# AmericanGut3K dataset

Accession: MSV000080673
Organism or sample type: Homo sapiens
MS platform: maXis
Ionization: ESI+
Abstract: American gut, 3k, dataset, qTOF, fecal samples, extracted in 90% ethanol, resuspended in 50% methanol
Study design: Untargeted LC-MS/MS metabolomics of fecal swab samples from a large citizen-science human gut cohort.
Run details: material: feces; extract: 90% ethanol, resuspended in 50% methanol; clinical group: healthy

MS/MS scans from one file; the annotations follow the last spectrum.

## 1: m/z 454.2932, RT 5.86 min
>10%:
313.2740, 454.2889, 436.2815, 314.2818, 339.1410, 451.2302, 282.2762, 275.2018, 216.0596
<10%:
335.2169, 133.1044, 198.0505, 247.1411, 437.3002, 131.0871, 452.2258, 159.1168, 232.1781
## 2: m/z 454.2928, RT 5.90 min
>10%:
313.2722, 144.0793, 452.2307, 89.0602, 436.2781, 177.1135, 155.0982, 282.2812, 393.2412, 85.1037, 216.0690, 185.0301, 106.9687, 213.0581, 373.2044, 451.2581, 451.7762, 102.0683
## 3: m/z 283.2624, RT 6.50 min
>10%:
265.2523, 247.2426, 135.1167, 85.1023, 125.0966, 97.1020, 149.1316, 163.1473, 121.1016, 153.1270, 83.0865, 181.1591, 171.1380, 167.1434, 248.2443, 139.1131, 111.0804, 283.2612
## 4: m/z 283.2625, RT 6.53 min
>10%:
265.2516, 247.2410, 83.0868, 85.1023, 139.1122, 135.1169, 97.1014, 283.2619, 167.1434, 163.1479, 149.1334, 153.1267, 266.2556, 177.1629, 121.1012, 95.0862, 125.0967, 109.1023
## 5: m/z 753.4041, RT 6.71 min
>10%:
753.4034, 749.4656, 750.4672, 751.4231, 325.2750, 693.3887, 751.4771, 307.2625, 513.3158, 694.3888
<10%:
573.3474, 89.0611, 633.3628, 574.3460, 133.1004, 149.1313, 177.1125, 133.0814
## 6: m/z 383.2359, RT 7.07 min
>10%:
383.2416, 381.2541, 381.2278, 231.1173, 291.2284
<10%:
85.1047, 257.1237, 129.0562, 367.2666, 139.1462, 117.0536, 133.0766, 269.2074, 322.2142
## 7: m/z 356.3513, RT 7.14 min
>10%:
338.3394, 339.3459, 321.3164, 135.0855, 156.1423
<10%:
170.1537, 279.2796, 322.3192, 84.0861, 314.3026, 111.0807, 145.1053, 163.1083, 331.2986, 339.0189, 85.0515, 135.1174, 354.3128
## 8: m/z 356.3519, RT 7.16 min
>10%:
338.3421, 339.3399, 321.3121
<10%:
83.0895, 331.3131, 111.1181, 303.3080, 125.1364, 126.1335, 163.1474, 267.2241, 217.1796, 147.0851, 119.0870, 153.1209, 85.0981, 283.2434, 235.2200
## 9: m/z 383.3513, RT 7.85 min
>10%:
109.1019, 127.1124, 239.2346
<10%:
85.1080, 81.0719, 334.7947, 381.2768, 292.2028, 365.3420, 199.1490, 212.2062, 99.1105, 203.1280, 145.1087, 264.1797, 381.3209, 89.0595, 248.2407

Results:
1 (454.2932): Fragments are those of a lysophosphatidylethanolamine. Mass fits LPE 16:0, C21H44NO7P, as [M+H]+.
2 (454.2928): Fragments are those of a lysophosphatidylethanolamine. Mass fits LPE 16:0, C21H44NO7P, as [M+H]+.
3 (283.2624): Composition C18H35O2+; not identified further.
4 (283.2625): Composition C18H35O2+; not identified further.
5 (753.4041): Unknown.
6 (383.2359): No annotation.
7 (356.3513): Fragment formulas: 338.3394 C22H44NO+, 321.3164 C22H41O+, 314.3026 C19H40NO2+, 170.1537 C10H20NO+. Composition C22H46NO2+; not identified further. Estimated probability 0.99.
8 (356.3519): C22H46NO2+; most likely C22H45NO2 as [M+H]+. No structure assigned. Estimated probability 0.90.
9 (383.3513): Composition C24H47O3+; not identified further.
